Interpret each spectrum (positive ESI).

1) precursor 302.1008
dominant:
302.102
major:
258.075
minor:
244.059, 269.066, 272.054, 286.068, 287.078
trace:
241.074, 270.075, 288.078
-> C16H16NO5+; most likely C16H15NO5 as [M+H]+. No structure assigned. Likely class: Quinolines and derivatives. Estimated probability 0.98. RT = 314 s.
Candidates for C16H15NO5 [M+H]+, with the chance of each: Citpressine I, COc1cc(O)c2c(=O)c3ccc(O)c(OC)c3n(C)c2c1, p=22% | 1-hydroxy-3,5,6-trimethoxy-10H-acridin-9-one, COc1cc(O)c2c(=O)c3ccc(OC)c(OC)c3[nH]c2c1, p=4% | grandisine I, COc1cc(O)c2c(=O)c3ccc(OC)c(O)c3n(C)c2c1, p=4% | not listed, p=70%
Peak formulas, by exact mass: 244.059 = C13H10NO4+ | 258.075 = C14H12NO4+ | 270.075 = C15H12NO4+ | 272.054 = C14H10NO5+ | 286.068 = C15H12NO5+ | 302.102 = C16H16NO5+ precursor

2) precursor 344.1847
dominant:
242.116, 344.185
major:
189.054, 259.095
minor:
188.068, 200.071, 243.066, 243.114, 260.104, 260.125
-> Composition C20H26NO4+; not identified further. Likely class: Quinolines and derivatives. Estimated probability 1.00. RT = 332 s.
Peak formulas, by exact mass: 188.068 = C11H10NO2+ | 189.054 = C11H9O3+ | 200.071 = C12H10NO2+ | 242.116 = C15H16NO2+ | 243.114 = C19H15+ | 259.095 = C15H15O4+ | 260.104 = C18H14NO+ | 260.125 = C15H18NO3+ | 344.185 = C20H26NO4+ precursor

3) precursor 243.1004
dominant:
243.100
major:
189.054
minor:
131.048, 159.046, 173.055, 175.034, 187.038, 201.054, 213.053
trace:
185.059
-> Composition C15H15O3+; not identified further. Estimated probability 1.00. RT = 324 s.
Peak formulas, by exact mass: 131.048 = C9H7O+ | 185.059 = C12H9O2+ | 187.038 = C11H7O3+ | 189.054 = C11H9O3+ | 201.054 = C12H9O3+ | 213.053 = C13H9O3+ | 243.100 = C15H15O3+ precursor

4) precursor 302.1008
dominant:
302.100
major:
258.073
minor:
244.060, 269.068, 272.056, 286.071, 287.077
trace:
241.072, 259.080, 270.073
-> Level 3: related to the [M+H]+ ion of Skimmianine, COc1ccc2c(OC)c3ccoc3nc2c1OC, with +C2H2O (+42.0106 Da). That gives C16H15NO5 ([M+H]+). The scaffold is a hypothesis. RT = 317 s.
Peak formulas, by exact mass: 244.060 = C13H10NO4+ | 258.073 = C14H12NO4+ | 286.071 = C15H12NO5+ | 302.100 = C16H16NO5+ precursor

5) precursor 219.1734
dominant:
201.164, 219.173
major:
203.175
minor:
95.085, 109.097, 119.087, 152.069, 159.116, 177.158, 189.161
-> Composition C15H23O+; not identified further. Estimated probability 0.99. RT = 333 s.
Peak formulas, by exact mass: 95.085 = C7H11+ | 159.116 = C12H15+ | 189.161 = C14H21+ | 201.164 = C15H21+ | 219.173 = C15H23O+ precursor

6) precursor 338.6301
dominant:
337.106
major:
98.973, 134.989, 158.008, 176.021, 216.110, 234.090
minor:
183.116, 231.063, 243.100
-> No annotation. RT = 314 s

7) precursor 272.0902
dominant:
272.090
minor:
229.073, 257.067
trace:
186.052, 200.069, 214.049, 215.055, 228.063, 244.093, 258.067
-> C15H14NO4+; most likely C15H13NO4 as [M+H]+. No structure assigned. Estimated probability 0.94. RT = 297 s.
Candidates for C15H13NO4 [M+H]+, with the chance of each: 6,8-dimethoxy-3-methyl-9H-carbazole-1,4-dione, COc1cc(OC)c2[nH]c3c(c2c1)C(=O)C(C)=CC3=O, p=10% | 5,7-dimethoxy-3-methyl-9H-carbazole-1,4-dione, COc1cc(OC)c2c3c([nH]c2c1)C(=O)C=C(C)C3=O, p=7% | 3,6-dimethoxy-2-methyl-9H-carbazole-1,4-dione, COC1=C(C)C(=O)c2[nH]c3ccc(OC)cc3c2C1=O, p=4% | 8-hydroxy-3,7-dimethoxy-4-methylindeno[1,2-b]pyridin-5-one, COc1cc2c(cc1O)-c1ncc(OC)c(C)c1C2=O, p=3% | not listed, p=76%
Peak formulas, by exact mass: 200.069 = C12H10NO2+ | 214.049 = C12H8NO3+ | 228.063 = C13H10NO3+ | 244.093 = C14H14NO3+ | 272.090 = C15H14NO4+ precursor

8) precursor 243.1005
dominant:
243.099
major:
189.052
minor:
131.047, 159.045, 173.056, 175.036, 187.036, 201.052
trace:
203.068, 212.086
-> Composition C15H15O3+; not identified further. Likely class: Coumarins and derivatives. Estimated probability 1.00. RT = 323 s.
Peak formulas, by exact mass: 131.047 = C9H7O+ | 175.036 = C10H7O3+ | 189.052 = C11H9O3+ | 201.052 = C12H9O3+ | 203.068 = C12H11O3+ | 243.099 = C15H15O3+ precursor

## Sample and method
Species: Citrus sinensis
Acquired on: maXis 4G
Preparation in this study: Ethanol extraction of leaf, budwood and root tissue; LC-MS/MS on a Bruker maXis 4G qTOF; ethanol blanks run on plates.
Run details: setting: orchard grove; disease rating: 3; strain: Valencia scion; genotype: rootstock Swingle; material: Budwood; extract: ethanol
Study: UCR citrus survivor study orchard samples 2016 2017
